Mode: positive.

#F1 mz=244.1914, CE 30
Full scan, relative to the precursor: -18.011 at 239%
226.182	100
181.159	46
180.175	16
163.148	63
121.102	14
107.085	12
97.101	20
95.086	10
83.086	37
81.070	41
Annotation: Likely formula C13H25NO3 ([M+H]+, ion C13H26NO3+). Confidence 0.96. RT 142 s.
Candidates for C13H25NO3 [M+H]+, with the chance of each: 12-formamidododecanoic acid, O=CNCCCCCCCCCCCC(=O)O 0.16; N-Undecanoylglycine, CCCCCCCCCCC(=O)NCC(=O)O 0.09; 13-amino-13-oxotridecanoic acid, NC(=O)CCCCCCCCCCCC(=O)O (in silico) 0.03; not listed 0.72

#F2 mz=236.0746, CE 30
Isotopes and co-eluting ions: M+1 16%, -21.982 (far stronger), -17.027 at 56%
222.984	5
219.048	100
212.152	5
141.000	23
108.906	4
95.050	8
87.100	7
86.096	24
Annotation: Assigned ions: 219.048 C12H11O2S+, 141.000 C6H5O2S+, 95.050 C6H7O+. Best structure, with high confidence: Diphenylsulfone, O=S(=O)(c1ccccc1)c1ccccc1 (C12H10O2S, [M+NH4]+). Confidence 0.93. RT 142 s.
Candidates for C12H10O2S [M+NH4]+, with the chance of each: Diphenylsulfone, O=S(=O)(c1ccccc1)c1ccccc1 0.93; not listed 0.07

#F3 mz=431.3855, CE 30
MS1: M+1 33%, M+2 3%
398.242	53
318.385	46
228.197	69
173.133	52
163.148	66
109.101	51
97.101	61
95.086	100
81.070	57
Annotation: Fragments: 228.197 C13H26NO2+, 163.148 C12H19+, 97.101 C7H13+, 95.086 C7H11+. Formula only (level 4): ion C24H51N2O4+; adduct uncertain. RT 143 s.

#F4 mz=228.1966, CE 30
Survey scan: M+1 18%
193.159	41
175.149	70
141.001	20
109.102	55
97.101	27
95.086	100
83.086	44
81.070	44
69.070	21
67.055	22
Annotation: Main product ions: 193.159 C13H21O+, 175.149 C13H19+, 109.102 C8H13+, 95.086 C7H11+, 83.086 C6H11+, 81.070 C6H9+. Ion formula C13H26NO2+; adduct and structure open. Confidence 1.00. RT 143 s.

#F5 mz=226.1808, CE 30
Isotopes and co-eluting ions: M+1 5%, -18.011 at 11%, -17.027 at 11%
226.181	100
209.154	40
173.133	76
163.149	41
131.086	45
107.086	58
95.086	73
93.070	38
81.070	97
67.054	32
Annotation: Assigned ions: 173.133 C13H17+, 95.086 C7H11+, 81.070 C6H9+. Ion formula C13H24NO2+; adduct and structure open. Confidence 1.00. RT 143 s.

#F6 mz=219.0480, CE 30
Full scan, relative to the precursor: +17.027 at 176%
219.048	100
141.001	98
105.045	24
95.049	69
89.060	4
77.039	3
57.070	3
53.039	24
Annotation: Main product ions: 141.001 C6H5O2S+, 95.049 C6H7O+, 53.039 C4H5+. Likely formula C12H10O2S ([M+H]+, ion C12H11O2S+). Confidence 1.00. RT 144 s.
Candidates for C12H10O2S [M+H]+, with the chance of each: Diphenylsulfone, O=S(=O)(c1ccccc1)c1ccccc1 0.45; not listed 0.55

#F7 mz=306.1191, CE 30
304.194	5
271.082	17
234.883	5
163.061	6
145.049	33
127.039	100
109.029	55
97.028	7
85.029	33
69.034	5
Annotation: Assigned ions: 145.049 C6H9O4+, 127.039 C6H7O3+, 109.029 C6H5O2+. Ion formula C12H20NO8+; adduct and structure open. Confidence 1.00. RT 144 s.

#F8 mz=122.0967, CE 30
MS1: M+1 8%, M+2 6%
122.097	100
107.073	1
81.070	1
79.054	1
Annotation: Ion formula C8H12N+; adduct and structure open. Confidence 1.00. RT 144 s.

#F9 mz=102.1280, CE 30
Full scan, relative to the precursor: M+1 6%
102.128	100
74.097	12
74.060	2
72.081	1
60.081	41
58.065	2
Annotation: Assigned ions: 74.097 C4H12N+, 60.081 C3H10N+, 58.065 C3H8N+. Ion formula C6H16N+; adduct and structure open. Confidence 1.00. RT 145 s.

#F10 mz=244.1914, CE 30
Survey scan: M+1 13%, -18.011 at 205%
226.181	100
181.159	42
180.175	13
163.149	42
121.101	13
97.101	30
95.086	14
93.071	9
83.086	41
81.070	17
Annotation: Peaks explained: 226.181 C13H24NO2+, 163.149 C12H19+. Likely formula C13H25NO3 ([M+H]+, ion C13H26NO3+). Confidence 0.96. RT 146 s.
Candidates for C13H25NO3 [M+H]+, with the chance of each: 12-formamidododecanoic acid, O=CNCCCCCCCCCCCC(=O)O 0.16; N-Undecanoylglycine, CCCCCCCCCCC(=O)NCC(=O)O 0.09; 13-amino-13-oxotridecanoic acid, NC(=O)CCCCCCCCCCCC(=O)O (in silico) 0.03; not listed 0.72

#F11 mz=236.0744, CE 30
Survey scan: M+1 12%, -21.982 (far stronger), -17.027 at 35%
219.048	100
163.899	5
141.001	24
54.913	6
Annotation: Peaks explained: 219.048 C12H11O2S+, 141.001 C6H5O2S+. Ion formula C12H14NO2S+; adduct and structure open. Confidence 0.92. RT 146 s.

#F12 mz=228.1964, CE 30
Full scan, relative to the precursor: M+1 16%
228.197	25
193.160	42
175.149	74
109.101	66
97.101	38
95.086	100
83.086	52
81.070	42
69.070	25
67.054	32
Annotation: Fragment formulas: 175.149 C13H19+, 109.101 C8H13+, 95.086 C7H11+, 83.086 C6H11+. Ion formula C13H26NO2+; adduct and structure open. Confidence 1.00. RT 147 s.

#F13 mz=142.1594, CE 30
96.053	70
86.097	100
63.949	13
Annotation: Ion formula C9H20N+; adduct and structure open. Confidence 1.00. RT 147 s.

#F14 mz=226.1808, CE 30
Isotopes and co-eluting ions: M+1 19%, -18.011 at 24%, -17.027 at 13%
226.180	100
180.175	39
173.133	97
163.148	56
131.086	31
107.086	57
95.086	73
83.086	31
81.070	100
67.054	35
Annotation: Main product ions: 173.133 C13H17+, 107.086 C8H11+, 95.086 C7H11+, 81.070 C6H9+. Ion formula C13H24NO2+; adduct and structure open. Confidence 1.00. RT 147 s.

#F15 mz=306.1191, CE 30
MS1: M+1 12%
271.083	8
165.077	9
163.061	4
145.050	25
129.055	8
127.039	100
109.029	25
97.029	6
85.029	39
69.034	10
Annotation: Best ion formula, uncertain: C12H20NO8+. Another ion of the same compound would help confirm this. Confidence 0.86. RT 147 s.

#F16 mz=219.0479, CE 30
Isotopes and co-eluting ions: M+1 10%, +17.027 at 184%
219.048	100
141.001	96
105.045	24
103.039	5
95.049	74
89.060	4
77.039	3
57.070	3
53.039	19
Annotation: Fragments: 141.001 C6H5O2S+, 95.049 C6H7O+, 53.039 C4H5+. Likely formula C12H10O2S ([M+H]+, ion C12H11O2S+). Likely class: Benzene and substituted derivatives. Confidence 1.00. RT 147 s.
Candidates for C12H10O2S [M+H]+, with the chance of each: Diphenylsulfone, O=S(=O)(c1ccccc1)c1ccccc1 0.45; not listed 0.55

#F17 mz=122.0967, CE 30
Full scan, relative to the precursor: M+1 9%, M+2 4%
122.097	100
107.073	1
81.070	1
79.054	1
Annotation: Main product ions: 81.070 C6H9+, 79.054 C6H7+. Ion formula C8H12N+; adduct and structure open. Confidence 1.00. RT 148 s.

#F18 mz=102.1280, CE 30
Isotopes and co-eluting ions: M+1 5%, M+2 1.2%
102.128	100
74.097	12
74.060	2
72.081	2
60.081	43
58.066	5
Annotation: Fragment formulas: 74.097 C4H12N+, 72.081 C4H10N+, 60.081 C3H10N+, 58.066 C3H8N+. Ion formula C6H16N+; adduct and structure open. Likely class: Organonitrogen compounds. Confidence 1.00. RT 148 s.

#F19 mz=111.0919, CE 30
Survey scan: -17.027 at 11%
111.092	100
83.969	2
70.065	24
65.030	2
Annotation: Ion formula C6H11N2+; adduct and structure open. Confidence 0.99. RT 149 s.

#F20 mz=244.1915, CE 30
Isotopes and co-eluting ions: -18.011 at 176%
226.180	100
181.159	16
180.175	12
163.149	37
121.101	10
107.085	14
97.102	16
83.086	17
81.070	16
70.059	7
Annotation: Peaks explained: 226.180 C13H24NO2+, 181.159 C12H21O+, 163.149 C12H19+, 97.102 C7H13+, 83.086 C6H11+, 81.070 C6H9+. Likely formula C13H25NO3 ([M+H]+, ion C13H26NO3+). Confidence 0.96. RT 149 s.
Candidates for C13H25NO3 [M+H]+, with the chance of each: 12-formamidododecanoic acid, O=CNCCCCCCCCCCCC(=O)O 0.16; N-Undecanoylglycine, CCCCCCCCCCC(=O)NCC(=O)O 0.09; 13-amino-13-oxotridecanoic acid, NC(=O)CCCCCCCCCCCC(=O)O (in silico) 0.03; not listed 0.72

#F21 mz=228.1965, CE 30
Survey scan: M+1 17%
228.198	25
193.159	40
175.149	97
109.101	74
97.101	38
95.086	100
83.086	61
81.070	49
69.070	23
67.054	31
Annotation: Main product ions: 175.149 C13H19+, 109.101 C8H13+, 95.086 C7H11+. Ion formula C13H26NO2+; adduct and structure open. Likely class: Fatty Acyls. Confidence 1.00. RT 150 s.

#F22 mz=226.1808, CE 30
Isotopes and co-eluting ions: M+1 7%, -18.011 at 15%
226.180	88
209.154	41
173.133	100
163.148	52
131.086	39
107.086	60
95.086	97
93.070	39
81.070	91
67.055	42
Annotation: Fragment formulas: 173.133 C13H17+, 95.086 C7H11+. Ion formula C13H24NO2+; adduct and structure open. Confidence 1.00. RT 150 s.

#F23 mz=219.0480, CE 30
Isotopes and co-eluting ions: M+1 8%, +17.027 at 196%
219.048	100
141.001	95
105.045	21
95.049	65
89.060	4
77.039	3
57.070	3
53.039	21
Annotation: Peaks explained: 141.001 C6H5O2S+, 95.049 C6H7O+, 53.039 C4H5+. Likely formula C12H10O2S ([M+H]+, ion C12H11O2S+). Confidence 1.00. RT 151 s.
Candidates for C12H10O2S [M+H]+, with the chance of each: Diphenylsulfone, O=S(=O)(c1ccccc1)c1ccccc1 0.45; not listed 0.55

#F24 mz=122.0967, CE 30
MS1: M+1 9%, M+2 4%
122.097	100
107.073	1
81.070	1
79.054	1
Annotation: Main product ions: 81.070 C6H9+, 79.054 C6H7+. Ion formula C8H12N+; adduct and structure open. Confidence 1.00. RT 151 s.

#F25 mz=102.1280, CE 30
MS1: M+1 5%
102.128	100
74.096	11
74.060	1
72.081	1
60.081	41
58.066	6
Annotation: Peaks explained: 74.096 C4H12N+, 60.081 C3H10N+, 58.066 C3H8N+. Ion formula C6H16N+; adduct and structure open. Confidence 1.00. RT 151 s.

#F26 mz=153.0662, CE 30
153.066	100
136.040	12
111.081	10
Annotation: Likely formula C7H8N2O2 ([M+H]+, ion C7H9N2O2+). Confidence 0.93. RT 152 s.
Candidates for C7H8N2O2 [M+H]+, with the chance of each: N1-Methyl-4-pyridone-3-carboxamide, Cn1ccc(=O)c(C(N)=O)c1 0.14; not listed 0.86

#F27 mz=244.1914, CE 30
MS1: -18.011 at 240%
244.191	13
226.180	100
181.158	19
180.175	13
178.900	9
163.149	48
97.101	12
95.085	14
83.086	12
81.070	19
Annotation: Assigned ions: 226.180 C13H24NO2+, 181.158 C12H21O+, 163.149 C12H19+. Likely formula C13H25NO3 ([M+H]+, ion C13H26NO3+). Confidence 0.95. RT 153 s.
Candidates for C13H25NO3 [M+H]+, with the chance of each: 12-formamidododecanoic acid, O=CNCCCCCCCCCCCC(=O)O 0.16; N-Undecanoylglycine, CCCCCCCCCCC(=O)NCC(=O)O 0.09; 13-amino-13-oxotridecanoic acid, NC(=O)CCCCCCCCCCCC(=O)O (in silico) 0.03; not listed 0.72

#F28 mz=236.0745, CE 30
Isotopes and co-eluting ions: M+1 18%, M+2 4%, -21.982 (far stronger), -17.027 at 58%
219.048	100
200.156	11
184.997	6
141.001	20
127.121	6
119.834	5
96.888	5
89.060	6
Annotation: Fragment formulas: 219.048 C12H11O2S+, 141.001 C6H5O2S+. Ion formula C12H14NO2S+; adduct and structure open. Confidence 0.99. RT 153 s.

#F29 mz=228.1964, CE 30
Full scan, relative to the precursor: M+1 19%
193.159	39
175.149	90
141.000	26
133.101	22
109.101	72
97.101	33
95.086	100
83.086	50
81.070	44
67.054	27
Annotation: Peaks explained: 175.149 C13H19+, 109.101 C8H13+, 95.086 C7H11+, 83.086 C6H11+. Ion formula C13H26NO2+; adduct and structure open. Confidence 1.00. RT 153 s.

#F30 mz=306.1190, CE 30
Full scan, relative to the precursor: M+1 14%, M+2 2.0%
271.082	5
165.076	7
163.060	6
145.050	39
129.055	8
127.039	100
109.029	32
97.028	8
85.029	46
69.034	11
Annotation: Likely formula C12H16O8 ([M+NH4]+, ion C12H20NO8+). Another ion of the same compound would help confirm this. Confidence 0.85. RT 153 s.

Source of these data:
Sample origin: Homo sapiens
MS platform: Thermo Q Exactive Plus Orbitrap
Material: jejunum lumen supernatant
Method: HILIC, positive mode
Time: time point 1
Sample: factor: Time point 1
Project: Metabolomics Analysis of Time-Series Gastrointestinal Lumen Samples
